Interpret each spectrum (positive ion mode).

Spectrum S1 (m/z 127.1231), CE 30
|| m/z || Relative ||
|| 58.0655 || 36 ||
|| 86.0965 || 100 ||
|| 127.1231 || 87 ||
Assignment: The ion is C7H15N2+. RT = 124 s.
Peak assignments: 58.0655 = C3H8N+ (loss of C4H7N); 86.0965 = C5H12N+ (loss of C2H3N); 127.1231 = precursor

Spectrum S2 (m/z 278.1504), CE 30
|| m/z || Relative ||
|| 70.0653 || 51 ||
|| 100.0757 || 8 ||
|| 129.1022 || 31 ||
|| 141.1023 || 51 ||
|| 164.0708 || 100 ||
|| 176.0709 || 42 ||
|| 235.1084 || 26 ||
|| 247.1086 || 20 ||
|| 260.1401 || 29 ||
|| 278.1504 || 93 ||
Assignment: Ion C14H20N3O3+, likely [M+H]+ of C14H19N3O3; structure open. RT = 116 s.
Peak assignments: 70.0653 = C4H8N+; 100.0757 = C5H10NO+; 129.1022 = C6H13N2O+; 141.1023 = C7H13N2O+; 164.0708 = C9H10NO2+; 176.0709 = C10H10NO2+; 235.1084 = C12H15N2O3+ (loss of C2H5N); 247.1086 = C13H15N2O3+ (loss of CH5N); 260.1401 = C14H18N3O2+ (loss of H2O); 278.1504 = precursor

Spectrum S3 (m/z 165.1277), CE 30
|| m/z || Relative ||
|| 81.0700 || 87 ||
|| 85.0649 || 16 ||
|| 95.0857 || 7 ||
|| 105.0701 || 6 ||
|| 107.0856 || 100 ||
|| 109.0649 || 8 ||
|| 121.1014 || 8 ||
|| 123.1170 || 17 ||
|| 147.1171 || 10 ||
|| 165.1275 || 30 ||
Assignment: The ion is C11H17O+. RT = 130 s.
Peak assignments: 81.0700 = C6H9+ (loss of C5H8O); 85.0649 = C5H9O+ (loss of C6H8); 95.0857 = C7H11+ (loss of C4H6O); 105.0701 = C8H9+ (loss of C3H8O); 107.0856 = C8H11+ (loss of C3H6O); 109.0649 = C7H9O+ (loss of C4H8); 121.1014 = C9H13+ (loss of C2H4O); 123.1170 = C9H15+ (loss of C2H2O); 147.1171 = C11H15+ (loss of H2O); 165.1275 = precursor

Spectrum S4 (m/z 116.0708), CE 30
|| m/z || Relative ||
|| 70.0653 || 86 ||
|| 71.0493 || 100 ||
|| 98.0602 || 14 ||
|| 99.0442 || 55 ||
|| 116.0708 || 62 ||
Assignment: The ion is C5H10NO2+. RT = 113 s.
Peak assignments: 70.0653 = C4H8N+ (loss of CH2O2); 71.0493 = C4H7O+ (loss of CH3NO); 98.0602 = C5H8NO+ (loss of H2O); 99.0442 = C5H7O2+ (loss of NH3); 116.0708 = precursor

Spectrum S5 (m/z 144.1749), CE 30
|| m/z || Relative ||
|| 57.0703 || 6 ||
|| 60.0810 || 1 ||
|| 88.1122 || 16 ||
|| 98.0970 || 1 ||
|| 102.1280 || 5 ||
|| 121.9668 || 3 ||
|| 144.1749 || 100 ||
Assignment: The ion is C9H22N+. RT = 121 s.
Peak assignments: 57.0703 = C4H9+ (loss of C5H13N); 60.0810 = C3H10N+ (loss of C6H12); 88.1122 = C5H14N+ (loss of C4H8); 102.1280 = C6H16N+ (loss of C3H6); 144.1749 = precursor

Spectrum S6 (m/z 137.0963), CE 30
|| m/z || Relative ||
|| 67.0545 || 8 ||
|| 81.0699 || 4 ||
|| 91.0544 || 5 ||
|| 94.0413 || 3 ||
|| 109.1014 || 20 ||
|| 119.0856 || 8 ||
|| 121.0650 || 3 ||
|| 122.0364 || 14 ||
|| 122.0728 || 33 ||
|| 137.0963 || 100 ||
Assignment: The ion is C9H13O+. RT = 126 s.
Peak assignments: 67.0545 = C5H7+ (loss of C4H6O); 81.0699 = C6H9+ (loss of C3H4O); 91.0544 = C7H7+ (loss of C2H6O); 94.0413 = C6H6O+•; 109.1014 = C8H13+ (loss of CO); 119.0856 = C9H11+ (loss of H2O); 121.0650 = C8H9O+ (loss of CH4); 122.0728 = C8H10O+•; 137.0963 = precursor

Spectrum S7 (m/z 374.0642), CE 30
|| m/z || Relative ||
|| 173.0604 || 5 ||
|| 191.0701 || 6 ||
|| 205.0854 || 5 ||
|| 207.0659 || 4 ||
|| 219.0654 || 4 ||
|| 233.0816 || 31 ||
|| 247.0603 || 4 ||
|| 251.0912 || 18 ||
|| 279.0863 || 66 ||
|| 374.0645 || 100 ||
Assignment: The ion is C16H17KNO7+. Another ion of the same compound would help confirm this. RT = 102 s.
Peak assignments: 173.0604 = C11H9O2+; 191.0701 = C11H11O3+; 205.0854 = C12H13O3+; 207.0659 = C11H11O4+; 219.0654 = C12H11O4+; 233.0816 = C13H13O4+; 247.0603 = C13H11O5+; 251.0912 = C13H15O5+; 279.0863 = C14H15O6+ (loss of C2H2KNO); 374.0645 = precursor

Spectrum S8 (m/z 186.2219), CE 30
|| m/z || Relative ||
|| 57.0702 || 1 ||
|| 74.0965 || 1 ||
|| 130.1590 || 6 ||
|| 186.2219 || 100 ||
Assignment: The ion is C12H28N+. Class: Organonitrogen compounds. RT = 104 s.
Peak assignments: 57.0702 = C4H9+; 74.0965 = C4H12N+; 130.1590 = C8H20N+ (loss of C4H8); 186.2219 = precursor

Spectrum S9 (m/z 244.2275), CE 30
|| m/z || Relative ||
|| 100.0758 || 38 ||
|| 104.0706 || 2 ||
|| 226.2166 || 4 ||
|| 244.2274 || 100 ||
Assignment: Ion C14H30NO2+, likely [M+H]+ of C14H29NO2; structure open. RT = 103 s.
Peak assignments: 100.0758 = C5H10NO+; 104.0706 = C4H10NO2+; 226.2166 = C14H28NO+ (loss of H2O); 244.2274 = precursor

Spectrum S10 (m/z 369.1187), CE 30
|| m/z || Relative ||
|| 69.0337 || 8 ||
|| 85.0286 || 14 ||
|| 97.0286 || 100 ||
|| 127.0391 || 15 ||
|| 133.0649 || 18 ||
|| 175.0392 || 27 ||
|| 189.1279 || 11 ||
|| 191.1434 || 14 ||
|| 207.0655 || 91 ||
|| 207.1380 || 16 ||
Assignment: The ion is C17H21O9+. Class: Cinnamic acids and derivatives. RT = 130 s.
Peak assignments: 69.0337 = C4H5O+; 85.0286 = C4H5O2+; 97.0286 = C5H5O2+; 127.0391 = C6H7O3+; 133.0649 = C9H9O+; 175.0392 = C10H7O3+; 189.1279 = C13H17O+; 191.1434 = C13H19O+; 207.0655 = C11H11O4+; 207.1380 = C13H19O2+

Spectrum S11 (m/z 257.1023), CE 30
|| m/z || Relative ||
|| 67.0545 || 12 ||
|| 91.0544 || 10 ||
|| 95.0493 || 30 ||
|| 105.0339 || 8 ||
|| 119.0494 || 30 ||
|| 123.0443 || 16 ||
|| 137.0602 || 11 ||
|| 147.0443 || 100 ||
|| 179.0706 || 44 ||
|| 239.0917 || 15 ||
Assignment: Ion C12H17O6+, likely [M+H]+ of C12H16O6; structure open. RT = 126 s.
Peak assignments: 67.0545 = C5H7+; 91.0544 = C7H7+; 95.0493 = C6H7O+; 105.0339 = C7H5O+; 119.0494 = C8H7O+; 123.0443 = C7H7O2+; 137.0602 = C8H9O2+; 147.0443 = C9H7O2+; 179.0706 = C10H11O3+ (loss of C2H6O3); 239.0917 = C12H15O5+ (loss of H2O)

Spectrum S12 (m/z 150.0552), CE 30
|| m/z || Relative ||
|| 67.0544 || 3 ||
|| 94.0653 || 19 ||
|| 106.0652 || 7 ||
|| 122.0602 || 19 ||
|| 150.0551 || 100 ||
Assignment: The ion is C8H8NO2+. Class: Pyridines and derivatives. RT = 120 s.
Candidates for C8H9NO3 [M+H-H2O]+, with the chance of each: 0.30 Pyridoxal, Cc1ncc(CO)c(C=O)c1O; 0.70 not listed
Peak assignments: 67.0544 = C5H7+ (loss of C3HNO2); 94.0653 = C6H8N+ (loss of C2O2); 106.0652 = C7H8N+ (loss of CO2); 122.0602 = C7H8NO+ (loss of CO); 150.0551 = precursor

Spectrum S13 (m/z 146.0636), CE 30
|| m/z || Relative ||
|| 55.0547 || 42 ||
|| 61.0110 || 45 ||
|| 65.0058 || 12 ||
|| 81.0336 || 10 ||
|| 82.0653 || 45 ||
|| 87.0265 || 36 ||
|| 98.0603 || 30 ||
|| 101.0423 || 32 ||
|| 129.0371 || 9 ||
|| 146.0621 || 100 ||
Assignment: Not annotated. RT = 121 s

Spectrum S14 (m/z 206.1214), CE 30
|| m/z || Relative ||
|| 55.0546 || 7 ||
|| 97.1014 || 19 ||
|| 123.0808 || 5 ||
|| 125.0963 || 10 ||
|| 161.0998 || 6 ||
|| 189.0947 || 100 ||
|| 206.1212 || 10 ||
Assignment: The ion is C9H20NO2S+. RT = 109 s.
Peak assignments: 55.0546 = C4H7+; 97.1014 = C7H13+; 123.0808 = C8H11O+ (loss of CH9NOS); 125.0963 = C8H13O+ (loss of CH7NOS); 161.0998 = C8H17OS+ (loss of CH3NO); 189.0947 = C9H17O2S+ (loss of NH3); 206.1212 = precursor

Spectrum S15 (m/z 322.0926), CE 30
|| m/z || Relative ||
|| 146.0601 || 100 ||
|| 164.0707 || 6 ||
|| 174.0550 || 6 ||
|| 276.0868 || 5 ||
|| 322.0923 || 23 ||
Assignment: The ion is C15H16NO7+. RT = 107 s.
Candidates, with the chance of each: 0.08 O=C1OC2C(O)COC2(O)C1(O)Cc1c[nH]c2cccc(O)c12 as [M+H]+ (in silico); 0.03 O=C(OC1=C(CO)N=C2C=CC=CC21)C1OC(O)(CO)C(O)C1O as [M+H-H2O]+; 0.89 not listed
Peak assignments: 146.0601 = C9H8NO+; 164.0707 = C9H10NO2+; 174.0550 = C10H8NO2+; 276.0868 = C14H14NO5+ (loss of CH2O2); 322.0923 = precursor

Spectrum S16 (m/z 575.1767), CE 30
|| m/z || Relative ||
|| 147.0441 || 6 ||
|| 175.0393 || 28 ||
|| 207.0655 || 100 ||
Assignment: The ion is C28H31O13+. RT = 109 s.
Peak assignments: 147.0441 = C9H7O2+; 175.0393 = C10H7O3+; 207.0655 = C11H11O4+

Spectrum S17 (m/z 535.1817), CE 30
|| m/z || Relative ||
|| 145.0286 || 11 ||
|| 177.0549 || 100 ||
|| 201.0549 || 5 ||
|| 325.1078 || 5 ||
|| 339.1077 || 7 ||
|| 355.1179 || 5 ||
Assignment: The ion is C26H31O12+. RT = 124 s.
Peak assignments: 145.0286 = C9H5O2+; 177.0549 = C10H9O3+; 201.0549 = C12H9O3+; 325.1078 = C19H17O5+; 339.1077 = C16H19O8+; 355.1179 = C20H19O6+

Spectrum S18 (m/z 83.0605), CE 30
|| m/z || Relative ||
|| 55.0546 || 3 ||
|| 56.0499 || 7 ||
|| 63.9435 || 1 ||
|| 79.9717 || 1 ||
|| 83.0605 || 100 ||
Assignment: Ion C4H7N2+, likely [M+H]+ of C4H6N2; structure open. RT = 110 s.
Candidates for C4H6N2 [M+H]+, with the chance of each: 0.14 Fomepizole, Cc1cn[nH]c1; 0.07 4-methylimidazole, Cc1cnc[nH]1; 0.79 not listed
Peak assignments: 56.0499 = C3H6N+ (loss of HCN); 83.0605 = precursor

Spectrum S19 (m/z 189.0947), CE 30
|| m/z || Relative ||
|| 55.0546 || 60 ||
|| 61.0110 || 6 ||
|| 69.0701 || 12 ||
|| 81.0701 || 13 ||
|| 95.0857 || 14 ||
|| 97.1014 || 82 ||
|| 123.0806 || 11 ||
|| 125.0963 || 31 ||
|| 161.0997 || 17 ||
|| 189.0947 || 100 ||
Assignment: The ion is C9H17O2S+. RT = 110 s.
Candidates for C9H18O3S [M+H-H2O]+, with the chance of each: 0.22 C[S+]([O-])CCCCCCCC(=O)O (in silico); 0.78 not listed
Peak assignments: 55.0546 = C4H7+; 61.0110 = C2H5S+; 69.0701 = C5H9+; 81.0701 = C6H9+; 95.0857 = C7H11+ (loss of C2H6O2S); 97.1014 = C7H13+ (loss of C2H4O2S); 123.0806 = C8H11O+ (loss of CH6OS); 125.0963 = C8H13O+ (loss of CH4OS); 161.0997 = C8H17OS+ (loss of CO); 189.0947 = precursor

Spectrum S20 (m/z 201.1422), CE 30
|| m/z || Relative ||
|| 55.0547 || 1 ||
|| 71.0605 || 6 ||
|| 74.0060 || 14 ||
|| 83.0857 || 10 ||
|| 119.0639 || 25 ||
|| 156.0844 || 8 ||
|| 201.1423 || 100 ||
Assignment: Ion C10H21N2S+, likely [M+H]+ of C10H20N2S; structure open. Class: Organonitrogen compounds. RT = 122 s.
Candidates for C10H20N2S [M+H]+, with the chance of each: 0.20 CSC(=NC1CCCCC1)N(C)C (in silico); 0.80 not listed
Peak assignments: 55.0547 = C4H7+; 71.0605 = C3H7N2+; 74.0060 = C2H4NS+; 83.0857 = C6H11+; 119.0639 = C4H11N2S+ (loss of C6H10); 156.0844 = C8H14NS+ (loss of C2H7N); 201.1423 = precursor

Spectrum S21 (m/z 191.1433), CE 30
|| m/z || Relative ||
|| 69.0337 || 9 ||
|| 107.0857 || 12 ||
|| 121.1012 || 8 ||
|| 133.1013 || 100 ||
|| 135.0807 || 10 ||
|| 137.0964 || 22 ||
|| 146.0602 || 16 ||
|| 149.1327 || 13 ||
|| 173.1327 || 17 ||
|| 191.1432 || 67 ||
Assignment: The ion is C13H19O+. RT = 127 s.
Peak assignments: 69.0337 = C4H5O+; 107.0857 = C8H11+ (loss of C5H8O); 121.1012 = C9H13+ (loss of C4H6O); 133.1013 = C10H13+ (loss of C3H6O); 135.0807 = C9H11O+ (loss of C4H8); 137.0964 = C9H13O+ (loss of C4H6); 149.1327 = C11H17+ (loss of C2H2O); 173.1327 = C13H17+ (loss of H2O); 191.1432 = precursor

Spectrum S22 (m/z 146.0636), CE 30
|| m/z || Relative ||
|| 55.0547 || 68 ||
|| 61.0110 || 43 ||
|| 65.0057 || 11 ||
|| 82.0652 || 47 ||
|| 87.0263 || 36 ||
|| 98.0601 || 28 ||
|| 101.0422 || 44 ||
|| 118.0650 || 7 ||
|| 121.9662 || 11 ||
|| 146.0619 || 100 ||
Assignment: Unknown. RT = 118 s

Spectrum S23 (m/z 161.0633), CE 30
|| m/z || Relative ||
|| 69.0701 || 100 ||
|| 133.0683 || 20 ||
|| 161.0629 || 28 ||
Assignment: Ion formula probably C7H13O2S+. RT = 123 s.
Peak assignments: 69.0701 = C5H9+ (loss of C2H4O2S); 133.0683 = C6H13OS+ (loss of CO); 161.0629 = precursor

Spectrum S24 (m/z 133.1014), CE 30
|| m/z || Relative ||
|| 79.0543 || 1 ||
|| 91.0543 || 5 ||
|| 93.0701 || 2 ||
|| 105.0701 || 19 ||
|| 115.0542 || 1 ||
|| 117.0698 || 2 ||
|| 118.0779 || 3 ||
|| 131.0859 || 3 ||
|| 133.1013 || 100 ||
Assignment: The ion is C10H13+. RT = 125 s.
Peak assignments: 79.0543 = C6H7+ (loss of C4H6); 91.0543 = C7H7+ (loss of C3H6); 93.0701 = C7H9+ (loss of C3H4); 105.0701 = C8H9+ (loss of C2H4); 117.0698 = C9H9+ (loss of CH4); 118.0779 = C9H10+•; 133.1013 = precursor

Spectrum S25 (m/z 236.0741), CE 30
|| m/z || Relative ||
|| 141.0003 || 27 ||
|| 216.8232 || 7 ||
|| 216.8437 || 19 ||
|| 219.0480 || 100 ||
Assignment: The ion is C12H14NO2S+. RT = 107 s.
Peak assignments: 141.0003 = C6H5O2S+ (loss of C6H9N); 219.0480 = C12H11O2S+ (loss of NH3)

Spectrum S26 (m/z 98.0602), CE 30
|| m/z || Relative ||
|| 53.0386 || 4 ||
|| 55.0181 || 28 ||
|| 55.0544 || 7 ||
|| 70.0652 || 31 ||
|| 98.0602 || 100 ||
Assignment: The ion is C5H8NO+. Another ion of the same compound would help confirm this. RT = 112 s.
Peak assignments: 53.0386 = C4H5+ (loss of CH3NO); 55.0181 = C3H3O+ (loss of C2H5N); 55.0544 = C4H7+ (loss of HNCO); 70.0652 = C4H8N+ (loss of CO); 98.0602 = precursor

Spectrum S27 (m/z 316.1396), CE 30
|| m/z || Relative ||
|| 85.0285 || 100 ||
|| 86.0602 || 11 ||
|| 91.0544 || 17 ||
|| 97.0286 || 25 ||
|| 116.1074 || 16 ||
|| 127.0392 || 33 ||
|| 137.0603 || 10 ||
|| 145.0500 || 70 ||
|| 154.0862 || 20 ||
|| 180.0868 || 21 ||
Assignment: The ion is C14H22NO7+. RT = 124 s.
Peak assignments: 85.0285 = C4H5O2+; 91.0544 = C7H7+; 97.0286 = C5H5O2+; 127.0392 = C6H7O3+; 137.0603 = C8H9O2+; 145.0500 = C6H9O4+; 154.0862 = C8H12NO2+; 180.0868 = C6H14NO5+

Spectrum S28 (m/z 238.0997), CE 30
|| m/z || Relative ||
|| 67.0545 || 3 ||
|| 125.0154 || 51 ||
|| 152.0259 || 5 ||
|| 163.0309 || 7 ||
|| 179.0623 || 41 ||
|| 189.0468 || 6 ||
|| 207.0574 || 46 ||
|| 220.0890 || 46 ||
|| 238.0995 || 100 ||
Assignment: C13H16ClNO, seen as [M+H]+. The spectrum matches Ketamine, CNC1(c2ccccc2Cl)CCCCC1=O (MSI level 2). (Benzenoids > Benzene and substituted derivatives). RT = 105 s.
Peak assignments: 67.0545 = C5H7+; 125.0154 = C7H6Cl+ chlorobenzyl; 152.0259 = C8H7ClN+ (loss of C5H10O); 163.0309 = C10H8Cl+ (loss of C3H9NO); 179.0623 = C11H12Cl+ (loss of C2H5NO); 189.0468 = C12H10Cl+ (loss of CH7NO); 207.0574 = C12H12ClO+ (loss of CH5N); 220.0890 = C13H15ClN+ (loss of H2O); 238.0995 = precursor

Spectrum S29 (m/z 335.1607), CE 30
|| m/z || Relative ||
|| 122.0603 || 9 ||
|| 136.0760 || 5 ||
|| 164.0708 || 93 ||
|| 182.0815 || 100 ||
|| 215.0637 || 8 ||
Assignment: The ion is C17H23N2O5+. RT = 127 s.
Candidates for C17H22N2O5 [M+H]+, with the chance of each: 0.34 CC(=O)c1c(C)[nH]c(C(=O)N2CC3COCCC3(C(=O)O)C2)c1C; 0.66 not listed
Peak assignments: 122.0603 = C7H8NO+; 136.0760 = C8H10NO+; 164.0708 = C9H10NO2+; 182.0815 = C9H12NO3+

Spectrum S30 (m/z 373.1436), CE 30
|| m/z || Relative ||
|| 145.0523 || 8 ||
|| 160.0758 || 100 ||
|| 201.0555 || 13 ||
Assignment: Unassigned. RT = 114 s

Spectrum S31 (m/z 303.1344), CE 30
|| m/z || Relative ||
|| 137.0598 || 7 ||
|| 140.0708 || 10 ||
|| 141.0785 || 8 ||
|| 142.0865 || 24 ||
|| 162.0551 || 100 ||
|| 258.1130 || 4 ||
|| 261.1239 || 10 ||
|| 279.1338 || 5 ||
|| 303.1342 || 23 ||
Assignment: Ion C16H19N2O4+, likely [M+H]+ of C16H18N2O4; structure open. RT = 118 s.
Peak assignments: 137.0598 = C8H9O2+; 140.0708 = C7H10NO2+; 142.0865 = C7H12NO2+; 162.0551 = C9H8NO2+; 258.1130 = C15H16NO3+ (loss of CH3NO); 261.1239 = C14H17N2O3+ (loss of C2H2O); 303.1342 = precursor

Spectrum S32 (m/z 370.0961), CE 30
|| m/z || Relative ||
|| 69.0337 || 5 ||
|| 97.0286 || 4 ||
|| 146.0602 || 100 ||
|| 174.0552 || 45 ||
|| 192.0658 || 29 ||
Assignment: Ion C16H20NO7S+, likely [M+H]+ of C16H19NO7S; structure open. RT = 102 s.
Peak assignments: 69.0337 = C4H5O+; 97.0286 = C5H5O2+; 146.0602 = C9H8NO+; 174.0552 = C10H8NO2+; 192.0658 = C10H10NO3+

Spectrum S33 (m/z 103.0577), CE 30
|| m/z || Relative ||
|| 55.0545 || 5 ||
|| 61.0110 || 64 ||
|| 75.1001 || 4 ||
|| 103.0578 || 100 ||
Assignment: The ion is C5H11S+. RT = 118 s.
Candidates for C5H12OS [M+H-H2O]+, with the chance of each: 0.21 4-methylsulanylbutan-2-ol, CSCCC(C)O; 0.07 4-(Methylthio)butanol, CSCCCCO; 0.72 not listed
Peak assignments: 55.0545 = C4H7+ (loss of CH4S); 61.0110 = C2H5S+ (loss of C3H6); 103.0578 = precursor

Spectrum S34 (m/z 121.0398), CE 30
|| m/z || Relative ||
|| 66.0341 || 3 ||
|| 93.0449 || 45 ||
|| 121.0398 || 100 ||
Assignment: The ion is C6H5N2O+. RT = 104 s.
Candidates for C6H4N2O [M+H]+, with the chance of each: 0.04 2-formylpyrrole-1-carbonitrile, N#Cn1cccc1C=O; 0.04 pyrrolo[1,2-a]imidazol-5-one, O=C1C=Cc2nccn21; 0.04 5-formyl-1H-pyrrole-2-carbonitrile, N#Cc1ccc(C=O)[nH]1; 0.88 not listed
Peak assignments: 66.0341 = C4H4N+ (loss of C2HNO); 93.0449 = C5H5N2+ (loss of CO); 121.0398 = precursor

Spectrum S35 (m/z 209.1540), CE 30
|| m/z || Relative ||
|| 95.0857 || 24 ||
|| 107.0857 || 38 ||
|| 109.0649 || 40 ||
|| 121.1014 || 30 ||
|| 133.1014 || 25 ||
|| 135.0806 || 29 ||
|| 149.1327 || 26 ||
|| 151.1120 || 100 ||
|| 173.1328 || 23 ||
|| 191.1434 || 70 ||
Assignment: The ion is C13H21O2+. RT = 129 s.
Peak assignments: 95.0857 = C7H11+; 107.0857 = C8H11+; 109.0649 = C7H9O+; 121.1014 = C9H13+ (loss of C4H8O2); 133.1014 = C10H13+ (loss of C3H8O2); 135.0806 = C9H11O+ (loss of C4H10O); 149.1327 = C11H17+ (loss of C2H4O2); 151.1120 = C10H15O+ (loss of C3H6O); 173.1328 = C13H17+ (loss of 2 H2O); 191.1434 = C13H19O+ (loss of H2O)

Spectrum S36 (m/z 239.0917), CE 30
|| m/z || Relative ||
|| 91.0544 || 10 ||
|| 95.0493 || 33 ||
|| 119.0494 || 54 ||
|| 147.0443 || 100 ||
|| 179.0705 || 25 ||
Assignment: The ion is C12H15O5+. RT = 125 s.
Peak assignments: 91.0544 = C7H7+; 95.0493 = C6H7O+; 119.0494 = C8H7O+; 147.0443 = C9H7O2+ (loss of C3H8O3); 179.0705 = C10H11O3+ (loss of C2H4O2)

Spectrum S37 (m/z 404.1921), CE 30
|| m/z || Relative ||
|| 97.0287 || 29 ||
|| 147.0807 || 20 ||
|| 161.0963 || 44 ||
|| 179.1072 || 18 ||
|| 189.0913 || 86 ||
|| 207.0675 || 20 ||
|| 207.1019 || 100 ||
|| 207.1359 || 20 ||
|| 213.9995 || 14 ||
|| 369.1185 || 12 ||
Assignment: The ion is C18H30NO9+. RT = 119 s.
Peak assignments: 97.0287 = C5H5O2+; 147.0807 = C10H11O+; 161.0963 = C11H13O+; 179.1072 = C11H15O2+; 189.0913 = C12H13O2+; 207.0675 = C14H9NO+•; 207.1019 = C12H15O3+; 213.9995 = C7H4NO7+

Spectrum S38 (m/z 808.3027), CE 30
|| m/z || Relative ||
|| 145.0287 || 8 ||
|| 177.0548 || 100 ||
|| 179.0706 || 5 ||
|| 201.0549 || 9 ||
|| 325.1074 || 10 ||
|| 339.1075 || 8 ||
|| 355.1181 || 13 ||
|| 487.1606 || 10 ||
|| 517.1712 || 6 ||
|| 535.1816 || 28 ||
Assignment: Ion C38H50NO18+, likely [M+NH4]+ of C38H46O18; structure open. RT = 124 s.
Peak assignments: 145.0287 = C9H5O2+; 177.0548 = C10H9O3+; 179.0706 = C10H11O3+; 201.0549 = C12H9O3+; 325.1074 = C19H17O5+; 339.1075 = C16H19O8+; 355.1181 = C20H19O6+; 487.1606 = C25H27O10+; 517.1712 = C26H29O11+; 535.1816 = C26H31O12+

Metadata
Species: Arabidopsis thaliana
Instrument: Thermo Q Exactive HF hybrid Orbitrap
Method: HILIC amide, positive mode
Material: plant tissue
Project: Arabidopsis Nit1 knockout metabolomics
